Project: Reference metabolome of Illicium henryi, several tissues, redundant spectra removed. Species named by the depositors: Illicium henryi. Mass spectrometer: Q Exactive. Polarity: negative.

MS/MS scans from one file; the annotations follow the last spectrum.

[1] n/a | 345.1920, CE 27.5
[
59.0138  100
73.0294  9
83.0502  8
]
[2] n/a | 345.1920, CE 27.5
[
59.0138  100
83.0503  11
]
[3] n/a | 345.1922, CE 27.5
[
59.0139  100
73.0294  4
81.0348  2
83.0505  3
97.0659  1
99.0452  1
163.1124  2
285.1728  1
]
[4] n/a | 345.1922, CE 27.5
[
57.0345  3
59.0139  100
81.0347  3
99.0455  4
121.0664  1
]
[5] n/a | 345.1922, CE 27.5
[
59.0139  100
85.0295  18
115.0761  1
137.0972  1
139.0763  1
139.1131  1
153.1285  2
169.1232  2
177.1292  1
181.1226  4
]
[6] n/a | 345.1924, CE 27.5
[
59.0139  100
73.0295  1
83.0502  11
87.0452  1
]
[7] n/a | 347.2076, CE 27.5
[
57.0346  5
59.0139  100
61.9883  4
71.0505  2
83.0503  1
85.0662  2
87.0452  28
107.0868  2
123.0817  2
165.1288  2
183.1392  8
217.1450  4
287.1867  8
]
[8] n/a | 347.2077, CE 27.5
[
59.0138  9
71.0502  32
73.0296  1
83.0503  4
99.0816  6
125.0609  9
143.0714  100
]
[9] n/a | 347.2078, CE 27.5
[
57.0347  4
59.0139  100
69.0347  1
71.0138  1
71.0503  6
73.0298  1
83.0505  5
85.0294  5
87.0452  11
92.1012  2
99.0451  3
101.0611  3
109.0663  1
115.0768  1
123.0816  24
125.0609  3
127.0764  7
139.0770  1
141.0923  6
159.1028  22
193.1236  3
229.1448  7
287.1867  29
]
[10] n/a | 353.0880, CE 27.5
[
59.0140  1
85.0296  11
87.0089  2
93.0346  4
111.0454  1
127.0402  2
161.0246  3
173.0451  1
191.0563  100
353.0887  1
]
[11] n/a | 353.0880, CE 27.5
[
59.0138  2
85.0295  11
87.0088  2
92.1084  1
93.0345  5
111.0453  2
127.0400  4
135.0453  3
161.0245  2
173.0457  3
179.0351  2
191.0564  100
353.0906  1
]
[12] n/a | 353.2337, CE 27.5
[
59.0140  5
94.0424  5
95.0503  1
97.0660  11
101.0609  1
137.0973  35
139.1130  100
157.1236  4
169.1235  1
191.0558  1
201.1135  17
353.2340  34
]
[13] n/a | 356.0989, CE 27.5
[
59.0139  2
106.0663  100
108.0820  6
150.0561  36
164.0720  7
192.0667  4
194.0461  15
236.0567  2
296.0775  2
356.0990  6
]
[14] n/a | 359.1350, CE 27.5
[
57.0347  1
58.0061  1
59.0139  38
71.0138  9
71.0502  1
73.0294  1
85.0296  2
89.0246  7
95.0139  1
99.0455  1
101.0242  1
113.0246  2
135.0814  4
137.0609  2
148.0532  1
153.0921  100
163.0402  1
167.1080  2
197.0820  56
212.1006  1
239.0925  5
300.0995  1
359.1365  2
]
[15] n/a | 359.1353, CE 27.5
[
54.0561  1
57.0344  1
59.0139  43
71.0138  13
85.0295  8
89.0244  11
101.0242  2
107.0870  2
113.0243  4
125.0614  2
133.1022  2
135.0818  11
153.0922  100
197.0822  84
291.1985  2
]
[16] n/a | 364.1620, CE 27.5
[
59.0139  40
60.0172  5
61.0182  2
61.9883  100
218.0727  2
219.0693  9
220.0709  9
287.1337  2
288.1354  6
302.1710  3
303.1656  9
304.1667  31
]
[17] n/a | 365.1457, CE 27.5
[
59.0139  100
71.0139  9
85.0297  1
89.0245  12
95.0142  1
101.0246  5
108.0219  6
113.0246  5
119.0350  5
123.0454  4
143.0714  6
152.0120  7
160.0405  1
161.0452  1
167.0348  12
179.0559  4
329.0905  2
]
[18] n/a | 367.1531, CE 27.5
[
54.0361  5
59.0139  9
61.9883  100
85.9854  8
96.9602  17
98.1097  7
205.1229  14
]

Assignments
1 (345.1920): The ion is C17H29O7-. Confidence 0.93.
Peak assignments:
  59.0138 = C2H3O2-
  73.0294 = C3H5O2-
  83.0502 = C5H7O-
2 (345.1920): The ion is C17H29O7-. Confidence 0.93.
Peak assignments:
  59.0138 = C2H3O2-
  83.0503 = C5H7O-
3 (345.1922): The ion is C17H29O7-.
Peak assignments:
  59.0139 = C2H3O2-
  73.0294 = C3H5O2-
4 (345.1922): The ion is C17H29O7-. Confidence 0.93.
Peak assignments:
  59.0139 = C2H3O2-
5 (345.1922): Likely formula C17H30O7 ([M-H]-, ion C17H29O7-).
Peak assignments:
  59.0139 = C2H3O2-
  85.0295 = C4H5O2-
6 (345.1924): The ion is C17H29O7-.
Peak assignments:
  59.0139 = C2H3O2-
  83.0502 = C5H7O-
7 (347.2076): The ion is C17H31O7-.
Peak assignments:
  57.0346 = C3H5O-
  59.0139 = C2H3O2-
  87.0452 = C4H7O2-
  183.1392 = C11H19O2-
  287.1867 = C15H27O5- loss of C2H4O2
8 (347.2077): Best ion formula, uncertain: C17H31O7-. Confidence 0.88.
Peak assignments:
  59.0138 = C2H3O2-
  71.0502 = C4H7O-
  83.0503 = C5H7O-
  99.0816 = C6H11O-
  125.0609 = C7H9O2-
  143.0714 = C7H11O3-
9 (347.2078): The ion is C17H31O7-. Confidence 0.96.
Peak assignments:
  59.0139 = C2H3O2-
  71.0503 = C4H7O-
  83.0505 = C5H7O-
  85.0294 = C4H5O2-
  87.0452 = C4H7O2-
  123.0816 = C8H11O-
  127.0764 = C7H11O2-
  141.0923 = C8H13O2-
  159.1028 = C8H15O3-
  229.1448 = C12H21O4-
  287.1867 = C15H27O5- loss of C2H4O2
10 (353.0880): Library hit: Chlorogenic Acid; C16H18O9; [M-H]-; O=C(C=Cc1ccc(O)c(O)c1)OC1CC(O)(C(=O)O)CC(O)C1O. Ambiguous: 1-Caffeoylquinic acid (O=C(C=Cc1ccc(O)c(O)c1)OC1(C(=O)O)CC(O)C(O)C(O)C1) fits too.
Peak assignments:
  59.0140 = C2H3O2-
  85.0296 = C4H5O2-
  87.0089 = C3H3O3-
  93.0346 = C6H5O-
  127.0402 = C6H7O3-
  161.0246 = C9H5O3-
  191.0563 = C7H11O6-
  353.0887 = C16H17O9- precursor
11 (353.0880): Neutral formula C16H18O9 ([M-H]-); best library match Chlorogenic Acid, SMILES O=C(C=Cc1ccc(O)c(O)c1)OC1CC(O)(C(=O)O)CC(O)C1O. The spectrum does not separate it from 1-Caffeoylquinic acid (O=C(C=Cc1ccc(O)c(O)c1)OC1(C(=O)O)CC(O)C(O)C(O)C1).
Peak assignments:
  85.0295 = C4H5O2-
  87.0088 = C3H3O3-
  93.0345 = C6H5O-
  111.0453 = C6H7O2-
  127.0400 = C6H7O3-
  135.0453 = C8H7O2-
  161.0245 = C9H5O3-
  191.0564 = C7H11O6-
  353.0906 = C16H17O9- precursor
12 (353.2337): Likely formula C20H34O5 ([M-H]-, ion C20H33O5-).
Peak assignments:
  59.0140 = C2H3O2-
  97.0660 = C6H9O-
  137.0973 = C9H13O-
  139.1130 = C9H15O-
  157.1236 = C9H17O2-
  201.1135 = C10H17O4-
  353.2340 = C20H33O5- precursor
13 (356.0989): Likely formula C15H19NO9 ([M-H]-, ion C15H18NO9-).
Peak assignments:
  106.0663 = C7H8N-
  108.0820 = C7H10N-
  150.0561 = C8H8NO2-
  164.0720 = C9H10NO2-
  194.0461 = C9H8NO4-
  356.0990 = C15H18NO9- precursor
14 (359.1350): Likely formula C16H24O9 ([M-H]-, ion C16H23O9-).
Peak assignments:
  59.0139 = C2H3O2-
  71.0138 = C3H3O2-
  89.0246 = C3H5O3-
  153.0921 = C9H13O2-
  197.0820 = C10H13O4-
  239.0925 = C12H15O5-
  359.1365 = C16H23O9- precursor
15 (359.1353): Likely formula C16H24O9 ([M-H]-, ion C16H23O9-).
Peak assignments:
  59.0139 = C2H3O2-
  71.0138 = C3H3O2-
  85.0295 = C4H5O2-
  89.0244 = C3H5O3-
  135.0818 = C9H11O-
  153.0922 = C9H13O2-
  197.0822 = C10H13O4-
16 (364.1620): Not annotated.
17 (365.1457): The ion is C15H25O10-. Confidence 0.99.
Peak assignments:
  59.0139 = C2H3O2-
  71.0139 = C3H3O2-
  89.0245 = C3H5O3-
  101.0246 = C4H5O3-
  113.0246 = C5H5O3-
  119.0350 = C4H7O4-
  123.0454 = C7H7O2-
  143.0714 = C7H11O3-
  167.0348 = C8H7O4-
  179.0559 = C6H11O6-
18 (367.1531): Unassigned.
